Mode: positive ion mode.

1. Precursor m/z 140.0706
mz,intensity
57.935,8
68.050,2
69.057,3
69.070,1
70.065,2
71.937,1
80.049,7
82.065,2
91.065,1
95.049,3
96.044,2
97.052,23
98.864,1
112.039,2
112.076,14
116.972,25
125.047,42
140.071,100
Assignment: Ion formula C7H10NO2+; adduct and structure open. Confidence 0.98. Retention time: 270 s.
Assigned peaks: 140.071: C7H10NO2+ (precursor); 125.047: C6H7NO2+•; 112.076: C6H10NO+; 112.039: C5H6NO2+; 96.044: C5H6NO+; 95.049: C6H7O+; 82.065: C5H8N+; 80.049: C5H6N+; 70.065: C4H8N+

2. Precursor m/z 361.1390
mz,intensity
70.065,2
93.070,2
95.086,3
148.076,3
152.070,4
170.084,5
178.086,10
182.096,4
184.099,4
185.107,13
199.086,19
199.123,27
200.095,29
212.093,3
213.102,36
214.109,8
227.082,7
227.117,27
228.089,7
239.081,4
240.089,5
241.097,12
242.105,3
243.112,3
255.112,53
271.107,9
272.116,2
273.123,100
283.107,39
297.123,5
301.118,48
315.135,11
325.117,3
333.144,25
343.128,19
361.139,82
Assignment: Likely formula C18H20N2O6 ([M+H]+, ion C18H21N2O6+). Confidence 0.94. Retention time: 264 s.
Structure candidates for C18H20N2O6 [M+H]+, most likely first: CC1=C(CCC(=O)O)C(=Cc2[nH]c(C=O)c(C)c2CCC(=O)O)NC1=O (in silico) (9%); Cc1c(-c2[nH]c(C=O)c(CCC(=O)O)c2C)[nH]c(C=O)c1CCC(=O)O (in silico) (3%); Cc1c(C=O)[nH]c(-c2[nH]c(C=O)c(C)c2CCC(=O)O)c1CCC(=O)O (in silico) (3%); none of these (85%)
Assigned peaks: 361.139: C18H21N2O6+ (precursor); 343.128: C18H19N2O5+; 333.144: C17H21N2O5+; 315.135: C17H19N2O4+; 301.118: C16H17N2O4+; 297.123: C17H17N2O3+; 283.107: C16H15N2O3+; 273.123: C15H17N2O3+; 271.107: C15H15N2O3+; 255.112: C15H15N2O2+; 241.097: C14H13N2O2+; 227.117: C14H15N2O+; 227.082: C13H11N2O2+; 213.102: C13H13N2O+; 200.095: C12H12N2O+•; 199.123: C13H15N2+; 199.086: C12H11N2O+; 185.107: C12H13N2+; 178.086: C10H12NO2+

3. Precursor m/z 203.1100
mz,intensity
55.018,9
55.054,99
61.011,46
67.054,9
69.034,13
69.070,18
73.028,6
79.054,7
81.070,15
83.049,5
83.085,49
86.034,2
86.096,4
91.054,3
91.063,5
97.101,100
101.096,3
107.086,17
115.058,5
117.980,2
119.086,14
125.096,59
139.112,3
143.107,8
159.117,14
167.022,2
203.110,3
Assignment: Ion formula C10H19O2S+; adduct and structure open. Confidence 0.98. Retention time: 269 s.
Assigned peaks: 203.110: C10H19O2S+ (precursor); 143.107: C8H15O2+; 125.096: C8H13O+; 119.086: C9H11+; 115.058: C6H11S+; 107.086: C8H11+; 97.101: C7H13+; 83.085: C6H11+; 83.049: C5H7O+; 81.070: C6H9+; 79.054: C6H7+; 73.028: C3H5O2+; 69.070: C5H9+; 69.034: C4H5O+; 67.054: C5H7+; 61.011: C2H5S+; 55.054: C4H7+; 55.018: C3H3O+

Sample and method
Organism or sample type: Mus musculus
Instrument: Q Exactive
Preparation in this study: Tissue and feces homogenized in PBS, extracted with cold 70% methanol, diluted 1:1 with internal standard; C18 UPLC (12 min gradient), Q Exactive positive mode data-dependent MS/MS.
Material: feces
Extract: 70% methanol
Genotype: heterozygous Baat knockout
Data set: BAAT knockout mouse metabolome
MassIVE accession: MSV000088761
